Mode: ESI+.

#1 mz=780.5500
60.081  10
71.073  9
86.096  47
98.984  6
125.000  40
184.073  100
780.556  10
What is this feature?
[M+H]+ of PC 36:5, C44H78NO8P (rule-based lipid annotation). It comes off at 810 s.
Fragment ions: m/z 780.556 C44H79NO8P+ (precursor); m/z 184.073 C5H15NO4P+; m/z 125.000 C2H6O4P+; m/z 98.984 H4O4P+; m/z 86.096 C5H12N+; m/z 60.081 C3H10N+

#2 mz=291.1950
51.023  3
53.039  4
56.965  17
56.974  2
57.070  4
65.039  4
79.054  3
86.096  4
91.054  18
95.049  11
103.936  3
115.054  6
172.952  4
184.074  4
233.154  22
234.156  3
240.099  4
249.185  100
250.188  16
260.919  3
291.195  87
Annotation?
Ion formula C18H27O3+; adduct and structure open. Confidence 0.98. It comes off at 721 s.
Fragment ions: m/z 291.195 C18H27O3+ (precursor); m/z 249.185 C16H25O2+; m/z 233.154 C15H21O2+; m/z 115.054 C9H7+; m/z 95.049 C6H7O+; m/z 91.054 C7H7+; m/z 65.039 C5H5+; m/z 57.070 C4H9+
Candidates for C18H26O3 [M+H]+, with the chance of each: 1-(3,5-ditert-butyl-4-hydroxyphenyl)butane-1,3-dione, CC(=O)CC(=O)c1cc(C(C)(C)C)c(O)c(C(C)(C)C)c1 (0.18); prop-2-enyl 3,5-ditert-butyl-4-hydroxybenzoate, C=CCOC(=O)c1cc(C(C)(C)C)c(O)c(C(C)(C)C)c1 (0.04); CC(=O)Oc1c(C(C)(C)C)cc(C(C)=O)cc1C(C)(C)C (in silico) (0.03); something else (0.75)

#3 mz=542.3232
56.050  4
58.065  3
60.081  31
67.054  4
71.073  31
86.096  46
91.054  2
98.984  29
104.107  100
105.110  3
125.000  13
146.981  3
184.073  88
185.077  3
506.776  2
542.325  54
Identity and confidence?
Ion formula C28H49NO7P+; adduct and structure open. Confidence 1.00. It comes off at 711 s.
Fragment ions: m/z 542.325 C28H49NO7P+ (precursor); m/z 184.073 C5H15NO4P+; m/z 125.000 C2H6O4P+; m/z 104.107 C5H14NO+; m/z 98.984 H4O4P+; m/z 86.096 C5H12N+; m/z 67.054 C5H7+; m/z 60.081 C3H10N+

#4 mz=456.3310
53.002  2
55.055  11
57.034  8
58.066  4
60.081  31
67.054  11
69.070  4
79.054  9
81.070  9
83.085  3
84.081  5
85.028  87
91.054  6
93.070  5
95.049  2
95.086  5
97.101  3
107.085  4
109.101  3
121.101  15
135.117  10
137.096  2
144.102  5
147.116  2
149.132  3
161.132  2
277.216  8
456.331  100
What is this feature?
Fragments are those of a acylcarnitine. Mass fits CAR 18:2;O2, C25H45NO6, as [M+H]+. It comes off at 652 s.
Fragment ions: m/z 456.331 C25H46NO6+ (precursor); m/z 277.216 C18H29O2+; m/z 144.102 C7H14NO2+; m/z 135.117 C10H15+; m/z 121.101 C9H13+; m/z 107.085 C8H11+; m/z 95.086 C7H11+; m/z 93.070 C7H9+; m/z 91.054 C7H7+; m/z 85.028 C4H5O2+; m/z 84.081 C5H10N+; m/z 81.070 C6H9+; m/z 79.054 C6H7+; m/z 69.070 C5H9+; m/z 67.054 C5H7+; m/z 60.081 C3H10N+; m/z 58.066 C3H8N+; m/z 57.034 C3H5O+; m/z 55.055 C4H7+

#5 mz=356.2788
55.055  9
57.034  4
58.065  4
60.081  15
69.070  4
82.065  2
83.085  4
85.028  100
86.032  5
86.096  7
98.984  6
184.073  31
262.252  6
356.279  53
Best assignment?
acylcarnitine; CAR 13:1; C20H37NO4; [M+H]+. Double-bond position and branching are not determined. It comes off at 688 s.
Fragment ions: m/z 356.279 C20H38NO4+ (precursor); m/z 262.252 C18H32N+; m/z 184.073 C9H12O4+•; m/z 86.096 C5H12N+; m/z 85.028 C4H5O2+; m/z 60.081 C3H10N+; m/z 57.034 C3H5O+; m/z 55.055 C4H7+

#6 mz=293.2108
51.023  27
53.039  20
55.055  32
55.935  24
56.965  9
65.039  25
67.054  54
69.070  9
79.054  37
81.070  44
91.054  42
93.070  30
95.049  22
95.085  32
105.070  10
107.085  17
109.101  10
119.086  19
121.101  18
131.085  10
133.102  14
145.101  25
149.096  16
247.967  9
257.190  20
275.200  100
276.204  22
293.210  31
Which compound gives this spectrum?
Ion formula C18H29O3+; adduct and structure open. Confidence 1.00. It comes off at 703 s.
Fragment ions: m/z 293.210 C18H29O3+ (precursor); m/z 275.200 C18H27O2+; m/z 257.190 C18H25O+; m/z 149.096 C10H13O+; m/z 145.101 C11H13+; m/z 133.102 C10H13+; m/z 131.085 C10H11+; m/z 121.101 C9H13+; m/z 119.086 C9H11+; m/z 109.101 C8H13+; m/z 107.085 C8H11+; m/z 105.070 C8H9+; m/z 95.085 C7H11+; m/z 95.049 C6H7O+; m/z 93.070 C7H9+; m/z 91.054 C7H7+; m/z 81.070 C6H9+; m/z 79.054 C6H7+; m/z 69.070 C5H9+; m/z 67.054 C5H7+; m/z 65.039 C5H5+; m/z 55.055 C4H7+; m/z 53.039 C4H5+; m/z 51.023 C4H3+

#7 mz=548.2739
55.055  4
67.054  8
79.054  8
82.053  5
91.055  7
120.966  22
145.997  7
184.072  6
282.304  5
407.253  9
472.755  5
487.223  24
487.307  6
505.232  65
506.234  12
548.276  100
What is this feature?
Ion formula C27H44NNaO7P+; adduct and structure open. Likely class: Glycerophospholipids. Confidence 0.94. It comes off at 720 s.
Fragment ions: m/z 548.276 C27H44NNaO7P+ (precursor); m/z 505.232 C25H39NaO7P+; m/z 487.223 C25H37NaO6P+; m/z 145.997 C2H6NNaO3P+; m/z 91.055 C7H7+; m/z 79.054 C6H7+; m/z 67.054 C5H7+; m/z 55.055 C4H7+

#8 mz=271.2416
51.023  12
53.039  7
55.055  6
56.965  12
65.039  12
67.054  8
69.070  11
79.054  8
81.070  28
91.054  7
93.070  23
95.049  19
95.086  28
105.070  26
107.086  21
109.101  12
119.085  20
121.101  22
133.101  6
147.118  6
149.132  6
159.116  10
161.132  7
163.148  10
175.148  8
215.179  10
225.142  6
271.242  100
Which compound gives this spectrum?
Ion formula C20H31+; adduct and structure open. Confidence 1.00. It comes off at 620 s.
Fragment ions: m/z 271.242 C20H31+ (precursor); m/z 215.179 C16H23+; m/z 175.148 C13H19+; m/z 163.148 C12H19+; m/z 161.132 C12H17+; m/z 159.116 C12H15+; m/z 149.132 C11H17+; m/z 147.118 C11H15+; m/z 133.101 C10H13+; m/z 121.101 C9H13+; m/z 119.085 C9H11+; m/z 109.101 C8H13+; m/z 107.086 C8H11+; m/z 105.070 C8H9+; m/z 95.086 C7H11+; m/z 93.070 C7H9+; m/z 91.054 C7H7+; m/z 81.070 C6H9+; m/z 79.054 C6H7+; m/z 69.070 C5H9+; m/z 67.054 C5H7+; m/z 65.039 C5H5+; m/z 55.055 C4H7+; m/z 53.039 C4H5+; m/z 51.023 C4H3+

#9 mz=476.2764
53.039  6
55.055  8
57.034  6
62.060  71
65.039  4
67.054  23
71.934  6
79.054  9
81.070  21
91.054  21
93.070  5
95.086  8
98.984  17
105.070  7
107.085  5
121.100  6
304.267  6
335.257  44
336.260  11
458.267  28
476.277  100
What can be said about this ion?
LPE 18:3, C23H42NO7P, [M+H]+; lysophosphatidylethanolamine by its class-specific fragments. Double-bond position and branching are not determined. It comes off at 683 s.
Fragment ions: m/z 476.277 C23H43NO7P+ (precursor); m/z 458.267 C23H41NO6P+; m/z 335.257 C21H35O3+; m/z 121.100 C9H13+; m/z 107.085 C8H11+; m/z 105.070 C8H9+; m/z 98.984 H4O4P+; m/z 95.086 C7H11+; m/z 93.070 C7H9+; m/z 91.054 C7H7+; m/z 81.070 C6H9+; m/z 79.054 C6H7+; m/z 67.054 C5H7+; m/z 65.039 C5H5+; m/z 62.060 C2H8NO+; m/z 57.034 C3H5O+; m/z 55.055 C4H7+; m/z 53.039 C4H5+

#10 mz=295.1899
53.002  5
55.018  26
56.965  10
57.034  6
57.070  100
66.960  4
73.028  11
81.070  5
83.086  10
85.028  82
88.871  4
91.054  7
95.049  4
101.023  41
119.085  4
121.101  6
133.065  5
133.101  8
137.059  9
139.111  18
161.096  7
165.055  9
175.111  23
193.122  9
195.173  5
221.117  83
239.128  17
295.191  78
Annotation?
C17H27O4+; most likely C17H26O4 as [M+H]+. No structure assigned. Confidence 0.84. It comes off at 659 s.
Fragment ions: m/z 295.191 C17H27O4+ (precursor); m/z 239.128 C13H19O4+; m/z 221.117 C13H17O3+; m/z 195.173 C13H23O+; m/z 193.122 C12H17O2+; m/z 175.111 C12H15O+; m/z 165.055 C9H9O3+; m/z 161.096 C11H13O+; m/z 139.111 C9H15O+; m/z 137.059 C8H9O2+; m/z 133.101 C10H13+; m/z 133.065 C9H9O+; m/z 121.101 C9H13+; m/z 119.085 C9H11+; m/z 101.023 C4H5O3+; m/z 95.049 C6H7O+; m/z 91.054 C7H7+; m/z 85.028 C4H5O2+; m/z 83.086 C6H11+; m/z 81.070 C6H9+; m/z 73.028 C3H5O2+; m/z 57.070 C4H9+; m/z 57.034 C3H5O+; m/z 55.018 C3H3O+; m/z 53.002 C3HO+

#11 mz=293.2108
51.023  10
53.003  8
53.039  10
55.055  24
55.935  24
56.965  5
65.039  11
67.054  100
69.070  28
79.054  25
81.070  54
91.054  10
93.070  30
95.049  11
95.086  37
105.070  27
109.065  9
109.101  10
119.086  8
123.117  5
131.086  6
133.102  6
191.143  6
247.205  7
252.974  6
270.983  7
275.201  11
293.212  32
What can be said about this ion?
Ion formula C18H29O3+; adduct and structure open. Confidence 0.99. It comes off at 738 s.
Fragment ions: m/z 293.212 C18H29O3+ (precursor); m/z 275.201 C18H27O2+; m/z 247.205 C17H27O+; m/z 191.143 C13H19O+; m/z 133.102 C10H13+; m/z 131.086 C10H11+; m/z 123.117 C9H15+; m/z 119.086 C9H11+; m/z 109.101 C8H13+; m/z 109.065 C7H9O+; m/z 105.070 C8H9+; m/z 95.086 C7H11+; m/z 95.049 C6H7O+; m/z 93.070 C7H9+; m/z 91.054 C7H7+; m/z 81.070 C6H9+; m/z 79.054 C6H7+; m/z 69.070 C5H9+; m/z 67.054 C5H7+; m/z 65.039 C5H5+; m/z 55.055 C4H7+; m/z 53.039 C4H5+; m/z 53.003 C3HO+; m/z 51.023 C4H3+

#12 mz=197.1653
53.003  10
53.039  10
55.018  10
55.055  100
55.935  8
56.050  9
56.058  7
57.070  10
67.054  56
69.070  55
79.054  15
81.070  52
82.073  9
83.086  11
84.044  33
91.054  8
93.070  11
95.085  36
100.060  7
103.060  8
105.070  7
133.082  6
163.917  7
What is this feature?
Ion formula probably C11H21N2O+. Confidence 0.88. It comes off at 622 s.
Fragment ions: m/z 105.070 C8H9+; m/z 95.085 C7H11+; m/z 93.070 C7H9+; m/z 91.054 C7H7+; m/z 84.044 C4H6NO+; m/z 83.086 C6H11+; m/z 81.070 C6H9+; m/z 79.054 C6H7+; m/z 69.070 C5H9+; m/z 67.054 C5H7+; m/z 57.070 C4H9+; m/z 56.050 C3H6N+; m/z 55.055 C4H7+; m/z 55.018 C3H3O+; m/z 53.039 C4H5+; m/z 53.003 C3HO+

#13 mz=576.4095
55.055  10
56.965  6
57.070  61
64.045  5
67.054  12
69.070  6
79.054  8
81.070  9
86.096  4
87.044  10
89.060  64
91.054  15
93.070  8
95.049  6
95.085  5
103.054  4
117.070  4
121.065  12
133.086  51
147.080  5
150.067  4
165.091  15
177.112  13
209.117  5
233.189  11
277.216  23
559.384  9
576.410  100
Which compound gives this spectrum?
Ion formula C30H58NO9+; adduct and structure open. Confidence 1.00. It comes off at 767 s.
Fragment ions: m/z 576.410 C30H58NO9+ (precursor); m/z 559.384 C30H55O9+; m/z 277.216 C18H29O2+; m/z 209.117 C12H17O3+; m/z 177.112 C8H17O4+; m/z 165.091 C10H13O2+; m/z 147.080 C10H11O+; m/z 133.086 C6H13O3+; m/z 121.065 C8H9O+; m/z 117.070 C9H9+; m/z 103.054 C8H7+; m/z 95.085 C7H11+; m/z 95.049 C6H7O+; m/z 93.070 C7H9+; m/z 91.054 C7H7+; m/z 89.060 C4H9O2+; m/z 87.044 C4H7O2+; m/z 81.070 C6H9+; m/z 79.054 C6H7+; m/z 69.070 C5H9+; m/z 67.054 C5H7+; m/z 57.070 C4H9+; m/z 55.055 C4H7+

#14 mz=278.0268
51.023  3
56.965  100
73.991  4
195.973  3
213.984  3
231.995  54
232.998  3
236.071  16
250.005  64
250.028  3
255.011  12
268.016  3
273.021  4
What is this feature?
No annotation. It comes off at 653 s.

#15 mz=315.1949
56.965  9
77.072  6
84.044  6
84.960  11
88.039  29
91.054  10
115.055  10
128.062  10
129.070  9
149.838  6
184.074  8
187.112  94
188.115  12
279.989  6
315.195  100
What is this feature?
Ion formula C20H27O3+; adduct and structure open. Confidence 0.92. It comes off at 725 s.
Fragment ions: m/z 315.195 C20H27O3+ (precursor); m/z 187.112 C13H15O+; m/z 129.070 C10H9+; m/z 128.062 C10H8+•; m/z 115.055 C9H7+; m/z 91.054 C7H7+
Candidates for C20H26O3 [M+H]+, with the chance of each: CC(C)c1ccc2c(c1)C(=O)CC1C(C)(C(=O)O)CCCC21C (0.10); something else (0.90)

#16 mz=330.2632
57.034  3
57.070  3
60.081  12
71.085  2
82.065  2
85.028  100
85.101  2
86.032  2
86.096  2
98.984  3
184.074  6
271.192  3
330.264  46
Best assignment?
[M+H]+ of CAR 11:0, C18H35NO4 (rule-based lipid annotation). It comes off at 626 s.
Fragment ions: m/z 330.264 C18H36NO4+ (precursor); m/z 85.028 C4H5O2+; m/z 60.081 C3H10N+

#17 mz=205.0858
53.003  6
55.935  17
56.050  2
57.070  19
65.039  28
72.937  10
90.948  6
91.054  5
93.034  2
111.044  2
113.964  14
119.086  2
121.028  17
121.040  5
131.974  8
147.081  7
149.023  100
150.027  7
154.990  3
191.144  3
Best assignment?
Ion formula C12H13O3+; adduct and structure open. Confidence 1.00. It comes off at 795 s.
Fragment ions: m/z 149.023 C8H5O3+; m/z 147.081 C10H11O+; m/z 121.028 C7H5O2+; m/z 91.054 C7H7+; m/z 65.039 C5H5+; m/z 57.070 C4H9+; m/z 53.003 C3HO+

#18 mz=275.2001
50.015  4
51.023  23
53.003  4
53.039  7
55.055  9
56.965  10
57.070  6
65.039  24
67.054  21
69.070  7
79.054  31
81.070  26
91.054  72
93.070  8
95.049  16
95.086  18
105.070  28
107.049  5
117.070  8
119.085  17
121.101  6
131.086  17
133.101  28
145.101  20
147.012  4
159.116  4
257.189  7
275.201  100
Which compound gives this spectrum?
Ion formula C18H27O2+; adduct and structure open. Another ion of the same compound would help confirm this. Confidence 0.98. It comes off at 704 s.
Fragment ions: m/z 275.201 C18H27O2+ (precursor); m/z 257.189 C18H25O+; m/z 159.116 C12H15+; m/z 145.101 C11H13+; m/z 133.101 C10H13+; m/z 131.086 C10H11+; m/z 121.101 C9H13+; m/z 119.085 C9H11+; m/z 117.070 C9H9+; m/z 107.049 C7H7O+; m/z 105.070 C8H9+; m/z 95.086 C7H11+; m/z 95.049 C6H7O+; m/z 93.070 C7H9+; m/z 91.054 C7H7+; m/z 81.070 C6H9+; m/z 79.054 C6H7+; m/z 69.070 C5H9+; m/z 67.054 C5H7+; m/z 65.039 C5H5+; m/z 57.070 C4H9+; m/z 55.055 C4H7+; m/z 53.039 C4H5+; m/z 53.003 C3HO+; m/z 51.023 C4H3+

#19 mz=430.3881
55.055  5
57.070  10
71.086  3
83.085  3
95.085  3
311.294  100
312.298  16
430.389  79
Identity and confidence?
Ion formula C25H52NO4+; adduct and structure open. Confidence 0.93. It comes off at 771 s.
Fragment ions: m/z 430.389 C25H52NO4+ (precursor); m/z 311.294 C20H39O2+; m/z 57.070 C4H9+; m/z 55.055 C4H7+
Candidates for C25H52NO4 [M]+, with the chance of each: bis(2-hydroxyethyl)-methyl-(2-octadecanoyloxyethyl)azanium, CCCCCCCCCCCCCCCCCC(=O)OCC[N+](C)(CCO)CCO (0.36); something else (0.64)

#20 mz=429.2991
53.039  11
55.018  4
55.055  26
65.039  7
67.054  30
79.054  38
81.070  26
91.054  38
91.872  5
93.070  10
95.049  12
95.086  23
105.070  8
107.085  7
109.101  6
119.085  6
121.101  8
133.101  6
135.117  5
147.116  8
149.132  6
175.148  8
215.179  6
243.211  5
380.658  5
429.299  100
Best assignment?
Ion formula C27H41O4+; adduct and structure open. Confidence 0.98. It comes off at 677 s.
Fragment ions: m/z 429.299 C27H41O4+ (precursor); m/z 243.211 C18H27+; m/z 215.179 C16H23+; m/z 175.148 C13H19+; m/z 149.132 C11H17+; m/z 147.116 C11H15+; m/z 135.117 C10H15+; m/z 133.101 C10H13+; m/z 121.101 C9H13+; m/z 119.085 C9H11+; m/z 109.101 C8H13+; m/z 107.085 C8H11+; m/z 105.070 C8H9+; m/z 95.086 C7H11+; m/z 95.049 C6H7O+; m/z 93.070 C7H9+; m/z 91.054 C7H7+; m/z 81.070 C6H9+; m/z 79.054 C6H7+; m/z 67.054 C5H7+; m/z 65.039 C5H5+; m/z 55.055 C4H7+; m/z 55.018 C3H3O+; m/z 53.039 C4H5+

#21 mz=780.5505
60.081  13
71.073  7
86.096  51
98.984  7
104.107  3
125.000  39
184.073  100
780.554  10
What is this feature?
phosphatidylcholine; PC 36:5; C44H78NO8P; [M+H]+. Only the total of carbons and double bonds is known. It comes off at 739 s.
Fragment ions: m/z 780.554 C44H79NO8P+ (precursor); m/z 184.073 C5H15NO4P+; m/z 125.000 C2H6O4P+; m/z 98.984 H4O4P+; m/z 86.096 C5H12N+; m/z 60.081 C3H10N+

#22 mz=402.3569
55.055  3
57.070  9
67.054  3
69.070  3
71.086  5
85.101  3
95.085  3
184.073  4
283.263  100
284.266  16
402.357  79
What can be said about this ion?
Ion formula C23H48NO4+; adduct and structure open. Confidence 0.99. It comes off at 710 s.
Fragment ions: m/z 402.357 C23H48NO4+ (precursor); m/z 283.263 C18H35O2+; m/z 71.086 C5H11+; m/z 57.070 C4H9+
Candidates for C23H48NO4 [M]+, with the chance of each: 2-hexadecanoyloxyethyl-bis(2-hydroxyethyl)-methylazanium, CCCCCCCCCCCCCCCC(=O)OCC[N+](C)(CCO)CCO (0.37); something else (0.63)

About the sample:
Species: Homo sapiens
MS platform: Q Exactive
Material: plasma
Clinical group: first episode psychosis
Project: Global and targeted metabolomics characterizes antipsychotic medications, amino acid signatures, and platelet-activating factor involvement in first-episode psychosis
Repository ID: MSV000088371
